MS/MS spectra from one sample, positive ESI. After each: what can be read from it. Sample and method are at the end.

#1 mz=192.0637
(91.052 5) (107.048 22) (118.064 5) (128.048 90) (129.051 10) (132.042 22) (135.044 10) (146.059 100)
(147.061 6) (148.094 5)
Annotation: (2-oxo-2,3-dihydro-1H-indol-3-yl)acetic acid, C10H9NO3, [M+H]+, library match (level 2). SMILES OC1=Nc2ccccc2C1CC(=O)O. Retention time: 147 s.
Assigned peaks: 118.064: C8H8N+ (C2H2O3 lost); 128.048: C9H6N+ (CH2O2 + H2O lost); 132.042: C8H6NO+ (C2H4O2 lost); 146.059: C9H8NO+ (CH2O2 lost)

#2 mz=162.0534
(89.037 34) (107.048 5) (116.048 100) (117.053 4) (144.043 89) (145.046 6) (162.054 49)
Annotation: Ion C9H8NO2+, likely [M+H]+ of C9H7NO2; structure open. Retention time: 148 s.
Assigned peaks: 89.037: C7H5+ (C2H3NO2 lost); 107.048: C7H7O+ (C2HNO lost); 116.048: C8H6N+ (CH2O2 lost); 144.043: C9H6NO+ (H2O lost); 162.054: C9H8NO2+ precursor
Candidates for C9H7NO2 [M+H]+, with the chance of each: 2,4-Quinolinediol, Oc1cc(O)c2ccccc2n1 (0.18); 2,8-Quinolinediol, O=c1ccc2cccc(O)c2[nH]1 (0.06); quinoline-2,6-diol, Oc1ccc2nc(O)ccc2c1 (0.04); 7-hydroxy-1H-quinolin-2-one, O=c1ccc2ccc(O)cc2[nH]1 (0.04); not listed (0.68)

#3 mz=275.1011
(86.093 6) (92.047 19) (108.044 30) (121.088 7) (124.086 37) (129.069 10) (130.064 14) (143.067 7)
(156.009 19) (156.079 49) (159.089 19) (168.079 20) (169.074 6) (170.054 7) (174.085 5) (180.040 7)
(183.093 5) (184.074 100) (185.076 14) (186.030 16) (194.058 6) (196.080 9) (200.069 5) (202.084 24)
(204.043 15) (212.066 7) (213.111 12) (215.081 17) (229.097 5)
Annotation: Formula C14H14N2O4 ([M+H]+), rings plus double bonds: 9. No structure assigned. Retention time: 152 s.
Assigned peaks: 92.047: C6H6N+ (C8H9NO4 lost); 108.044: C6H6NO+ (C8H9NO3 lost); 129.069: C10H9+ (C4H6N2O4 lost); 130.064: C9H8N+ (C5H7NO4 lost); 156.079: C11H10N+ (C3H5NO4 lost); 159.089: C10H11N2+ (C4H4O4 lost); 168.079: C12H10N+ (C2H5NO4 lost); 169.074: C11H9N2+ (C3H6O4 lost); 184.074: C12H10NO+ (C2H5NO3 lost); 194.058: C13H8NO+ (CH7NO3 lost); 200.069: C12H10NO2+ (C2H5NO2 lost); 202.084: C12H12NO2+ (C2H3NO2 lost); 215.081: C12H11N2O2+ (C2H4O2 lost); 229.097: C13H13N2O2+ (CH2O2 lost)

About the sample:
Organism or sample type: Homo sapiens
Mass spectrometer: maXis
Study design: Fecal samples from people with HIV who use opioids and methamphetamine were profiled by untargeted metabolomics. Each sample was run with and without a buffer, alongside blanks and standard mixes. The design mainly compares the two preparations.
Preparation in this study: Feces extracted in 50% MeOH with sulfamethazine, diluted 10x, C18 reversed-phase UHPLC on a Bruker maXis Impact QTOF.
Treatment: no buffer
Clinical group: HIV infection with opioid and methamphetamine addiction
Material: feces
Method: C18 RP-UHPLC, Bruker maXis Impact
Extract: 50% methanol
Project: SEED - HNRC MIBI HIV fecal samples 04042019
